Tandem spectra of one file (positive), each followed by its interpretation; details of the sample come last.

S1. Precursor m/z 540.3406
70.0660 <999> = C4H8N+, 86.0972 <453> = C5H12N+, 98.0607 <144> = C5H8NO+, 126.0555 <164> = C6H8NO2+, 183.1497 <666> = C10H19N2O+, 195.1135 <60> = C10H15N2O2+, 211.1447 <757> = C11H19N2O2+, 233.1501 <63> = C10H21N2O4+, 308.1974 <146> = C16H26N3O3+, 312.1922 <89> = C15H26N3O4+, 330.2029 <286> = C15H28N3O5+, 421.2819 <95> = C22H37N4O4+, 427.2561 <939> = C20H35N4O6+, 540.3405 <310> = C26H46N5O7+ precursor
Which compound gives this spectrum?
Likely formula C26H45N5O7 ([M+H]+, ion C26H46N5O7+). Class: Polypeptides. Confidence 0.98. Retention time: 46 s.
Chance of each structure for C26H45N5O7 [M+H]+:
- CCC(C)C(N)C(=O)N1CCCC1C(=O)N1CCCC1C(=O)NC(CC(C)C)C(=O)NC(C(=O)O)C(C)O (0.30)
- CCC(C)C(N)C(=O)N1CCCC1C(=O)N1CCCC1C(=O)NC(C(=O)NC(C(=O)O)C(C)O)C(C)CC (in silico) (0.04)
- CC(C)CC(N)C(=O)N1CCCC1C(=O)N1CCCC1C(=O)NC(CC(C)C)C(=O)NC(C(=O)O)C(C)O (in silico) (0.03)
- none of these (0.63)

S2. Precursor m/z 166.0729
120.0814 <121>, 151.0494 <217> = C5H5N5O+•, 166.0730 <999> = C6H8N5O+ precursor
Best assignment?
Likely formula C6H7N5O ([M+H]+, ion C6H8N5O+). Confidence 0.98. Retention time: 93 s.
Chance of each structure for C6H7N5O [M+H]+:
- O6-MeG, COc1nc(N)nc2nc[nH]c12 (0.34)
- none of these (0.66)

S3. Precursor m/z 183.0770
104.9639 <56>, 105.0342 <44> = C7H5O+ loss of CH6N2O2, 119.0610 <243> = C7H7N2+ loss of CH2O2 + H2O, 124.0763 <129> = C7H10NO+ loss of CHNO2, 132.9585 <68>, 137.0714 <71> = C7H9N2O+ loss of CH2O2, 146.9743 <51>, 147.0556 <43> = C8H7N2O+ loss of 2 H2O, 149.0715 <186>, 150.9692 <60>, 164.9853 <50>, 165.0664 <862> = C8H9N2O2+ loss of H2O, 166.0742 <157> = C8H10N2O2+•, 183.0770 <999> = C8H11N2O3+ precursor
Identity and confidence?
Likely formula C8H10N2O3 ([M+H]+, ion C8H11N2O3+). Confidence 0.86. Retention time: 112 s.

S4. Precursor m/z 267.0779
69.8961 <21>, 70.0054 <22>, 72.9527 <23>, 95.0864 <28> = C7H11+, 110.0719 <34>, 143.1902 <24>, 189.8715 <25>, 192.9755 <34>, 200.7738 <27>, 203.0798 <444> = C9H12N2NaO2+ loss of CH4OS, 224.9796 <178>, 267.0781 <999> = C10H16N2NaO3S+ precursor
Annotation?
Likely formula C10H16N2O3S ([M+Na]+, ion C10H16N2NaO3S+). Another ion of the same compound would help confirm this. Confidence 0.93. Retention time: 170 s.

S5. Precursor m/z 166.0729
120.0813 <115>, 151.0493 <253> = C5H5N5O+•, 166.0728 <999> = C6H8N5O+ precursor
Best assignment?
Likely formula C6H7N5O ([M+H]+, ion C6H8N5O+). Confidence 0.98. Retention time: 113 s.
Chance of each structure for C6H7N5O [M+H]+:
- O6-MeG, COc1nc(N)nc2nc[nH]c12 (0.30)
- Cn1c(=O)[nH]c2[nH]cnc2c1=N (0.04)
- 6-amino-7-methyl-8,9-dihydro-7H-purin-8-one, Cn1c(=O)[nH]c2ncnc(N)c21 (0.04)
- none of these (0.62)

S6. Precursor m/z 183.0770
70.0659 <50> = C4H8N+, 104.9640 <60>, 119.0610 <179> = C7H7N2+ loss of CH2O2 + H2O, 124.0763 <126> = C7H10NO+ loss of CHNO2, 132.9588 <87>, 137.0714 <56> = C7H9N2O+ loss of CH2O2, 146.9745 <60>, 147.0558 <54> = C8H7N2O+ loss of 2 H2O, 149.0715 <183>, 150.9693 <84>, 164.9852 <59>, 165.0664 <845> = C8H9N2O2+ loss of H2O, 166.0742 <182> = C8H10N2O2+•, 183.0770 <999> = C8H11N2O3+ precursor
Identity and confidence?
Likely formula C8H10N2O3 ([M+H]+, ion C8H11N2O3+). Confidence 0.86. Retention time: 92 s.

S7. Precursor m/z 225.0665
84.0450 <43>, 86.0972 <116>, 179.0609 <78> = C12H7N2+ loss of CH2O2, 197.1292 <68>, 207.0558 <705> = C13H7N2O+ loss of H2O, 225.0664 <999> = C13H9N2O2+ precursor
What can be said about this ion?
C13H8N2O2, seen as [M+H]+; assigned to phenazine-1-carboxylic acid, O=C(O)c1cccc2nc3ccccc3nc12. Class: Diazanaphthalenes. Confidence 0.96. Retention time: 54 s.
Chance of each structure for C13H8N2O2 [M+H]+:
- phenazine-1-carboxylic acid, O=C(O)c1cccc2nc3ccccc3nc12 (0.96)
- none of these (0.04)

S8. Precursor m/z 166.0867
103.0549 <32>, 120.0813 <999> = C8H10N+ loss of CH2O2, 131.0497 <32>, 151.0492 <935>
Identity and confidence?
Composition C9H12NO2+; not identified further. Confidence 1.00. Retention time: 130 s.
Chance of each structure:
- Cinnamic acid, O=C(O)C=Cc1ccccc1 as [M+NH4]+ (0.30)
- Phenylalanine, NC(Cc1ccccc1)C(=O)O as [M+H]+ (0.11)
- none of these (0.59)

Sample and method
Organism or sample type: Pseudomonas plecoglossicida
Acquired on: Q Exactive
Preparation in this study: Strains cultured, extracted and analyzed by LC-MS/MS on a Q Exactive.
This injection: strain: YNA158
Data set: Tiny Earth JGI strains Batch 1
Repository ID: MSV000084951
